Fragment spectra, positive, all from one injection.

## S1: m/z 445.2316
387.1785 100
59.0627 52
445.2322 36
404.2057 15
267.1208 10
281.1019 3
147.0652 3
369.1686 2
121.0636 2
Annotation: Ion formula C24H33N2O6+; adduct and structure open. Another ion of the same compound would help confirm this. Retention 0.5 min.

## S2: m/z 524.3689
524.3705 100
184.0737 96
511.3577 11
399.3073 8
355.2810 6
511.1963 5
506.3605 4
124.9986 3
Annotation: Ion formula C26H55NO7P+; adduct and structure open. Likely class: Glycerophospholipids. Retention 2.3 min.

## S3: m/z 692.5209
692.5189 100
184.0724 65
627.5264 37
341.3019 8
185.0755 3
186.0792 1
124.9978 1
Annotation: [M+H]+ of PC 29:0, C37H74NO8P (rule-based lipid annotation). Sum composition; the individual chains are not resolved. Retention 5.8 min.

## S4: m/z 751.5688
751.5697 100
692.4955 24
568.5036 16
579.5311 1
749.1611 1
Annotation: [M+Na]+ of SM 36:2;O2, C41H81N2O6P. Retention 6.2 min.

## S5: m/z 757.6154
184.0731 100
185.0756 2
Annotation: Likely formula C43H85N2O6P ([M+H]+, ion C43H86N2O6P+). Likely class: Sphingolipids. Retention 6.4 min.

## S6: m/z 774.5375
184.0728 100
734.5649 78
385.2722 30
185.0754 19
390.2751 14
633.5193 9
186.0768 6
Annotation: Ion formula C45H77NO7P+; adduct and structure open. Likely class: Glycerophospholipids. Retention 6.8 min.

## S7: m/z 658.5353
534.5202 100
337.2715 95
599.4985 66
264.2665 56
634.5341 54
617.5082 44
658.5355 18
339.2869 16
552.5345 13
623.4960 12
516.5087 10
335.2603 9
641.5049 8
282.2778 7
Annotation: Ion formula C41H72NO5+; adduct and structure open. Likely class: Glycerolipids. Retention 7.3 min.

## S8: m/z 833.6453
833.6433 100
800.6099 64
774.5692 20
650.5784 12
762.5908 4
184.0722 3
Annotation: [M+Na]+ of SM 42:3;O2, C47H91N2O6P. Retention 7.5 min.

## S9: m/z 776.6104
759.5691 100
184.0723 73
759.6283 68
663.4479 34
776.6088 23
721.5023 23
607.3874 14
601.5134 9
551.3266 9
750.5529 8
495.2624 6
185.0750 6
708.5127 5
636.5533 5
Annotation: phosphatidylcholine; PC 35:0; C43H86NO8P; [M+H]+. Only the total of carbons and double bonds is known. Retention 7.7 min.

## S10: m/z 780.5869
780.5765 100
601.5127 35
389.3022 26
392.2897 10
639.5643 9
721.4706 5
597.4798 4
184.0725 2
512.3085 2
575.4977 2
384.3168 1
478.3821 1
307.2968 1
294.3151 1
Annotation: Ion formula C45H83NO7P+; adduct and structure open. Likely class: Glycerophospholipids. Retention 7.8 min.

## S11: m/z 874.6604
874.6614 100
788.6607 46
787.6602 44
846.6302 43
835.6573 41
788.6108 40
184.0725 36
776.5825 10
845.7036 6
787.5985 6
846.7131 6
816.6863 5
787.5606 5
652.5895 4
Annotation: ether phosphatidylcholine; PC O-44:7; C52H92NO7P; [M+H]+. Retention 8.0 min.

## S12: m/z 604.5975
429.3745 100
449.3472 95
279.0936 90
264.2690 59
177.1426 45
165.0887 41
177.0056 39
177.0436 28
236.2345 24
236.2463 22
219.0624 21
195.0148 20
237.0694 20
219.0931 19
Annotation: The ion is best explained as C40H78NO2+. Retention 8.5 min.

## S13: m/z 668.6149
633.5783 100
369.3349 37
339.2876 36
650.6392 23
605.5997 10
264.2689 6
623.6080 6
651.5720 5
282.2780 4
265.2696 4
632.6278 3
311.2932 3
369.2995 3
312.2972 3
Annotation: Lipid: DG 18:1_20:0 (C41H78O5, [M+NH4]+). Retention 8.6 min.

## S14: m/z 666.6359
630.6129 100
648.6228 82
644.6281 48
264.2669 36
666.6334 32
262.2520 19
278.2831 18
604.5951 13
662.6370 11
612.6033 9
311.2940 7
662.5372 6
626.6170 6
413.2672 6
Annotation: Ion formula C42H84NO4+; adduct and structure open. Retention 8.7 min.

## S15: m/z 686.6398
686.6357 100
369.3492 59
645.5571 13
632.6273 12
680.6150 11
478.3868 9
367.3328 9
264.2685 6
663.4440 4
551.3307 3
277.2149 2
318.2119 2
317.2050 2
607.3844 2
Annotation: [M+Na]+ of Cer 43:1;O2, C43H85NO3. Another ion of the same compound would help confirm this. Retention 9.1 min.

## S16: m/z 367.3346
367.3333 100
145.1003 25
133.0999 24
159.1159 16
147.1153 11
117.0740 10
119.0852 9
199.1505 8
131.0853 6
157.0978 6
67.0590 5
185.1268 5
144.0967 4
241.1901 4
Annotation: Ion formula C27H43+; adduct and structure open. Likely class: Steroids and steroid derivatives. Retention 9.2 min.

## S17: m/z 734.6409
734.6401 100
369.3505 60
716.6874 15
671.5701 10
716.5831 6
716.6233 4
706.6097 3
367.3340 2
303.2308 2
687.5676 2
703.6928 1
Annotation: Likely formula C49H80O3 ([M+NH4]+, ion C49H84NO3+). Likely class: Steroids and steroid derivatives. Retention 9.2 min.
Candidates for C49H80O3 [M+NH4]+, with the chance of each: CCCCCc1oc(C=CCCCCCCCCC(=O)OC2CCC3(C)C(=CCC4C3CCC3(C)C(C(C)CCCC(C)C)CCC43)C2)c(C)c1C 0.44 | something else 0.56

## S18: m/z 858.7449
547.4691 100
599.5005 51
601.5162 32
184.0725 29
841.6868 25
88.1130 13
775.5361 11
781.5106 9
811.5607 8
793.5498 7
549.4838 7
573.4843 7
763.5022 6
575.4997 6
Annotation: Likely formula C54H96O6 ([M+NH4]+, ion C54H100NO6+). Likely class: Glycerolipids. Retention 9.4 min.

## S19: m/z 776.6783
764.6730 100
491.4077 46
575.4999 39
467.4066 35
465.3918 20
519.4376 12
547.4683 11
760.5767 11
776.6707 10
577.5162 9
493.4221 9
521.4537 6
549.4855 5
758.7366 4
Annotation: Ion formula C48H90NO6+; adduct and structure open. Likely class: Glycerolipids. Retention 9.6 min.

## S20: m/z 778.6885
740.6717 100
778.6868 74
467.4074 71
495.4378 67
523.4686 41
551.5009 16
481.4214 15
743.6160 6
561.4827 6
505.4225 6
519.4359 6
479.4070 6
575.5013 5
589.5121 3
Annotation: Ion formula C48H92NO6+; adduct and structure open. Likely class: Glycerolipids. Retention 9.8 min.

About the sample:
Organism or sample type: Homo sapiens
This injection: material: plasma
Project: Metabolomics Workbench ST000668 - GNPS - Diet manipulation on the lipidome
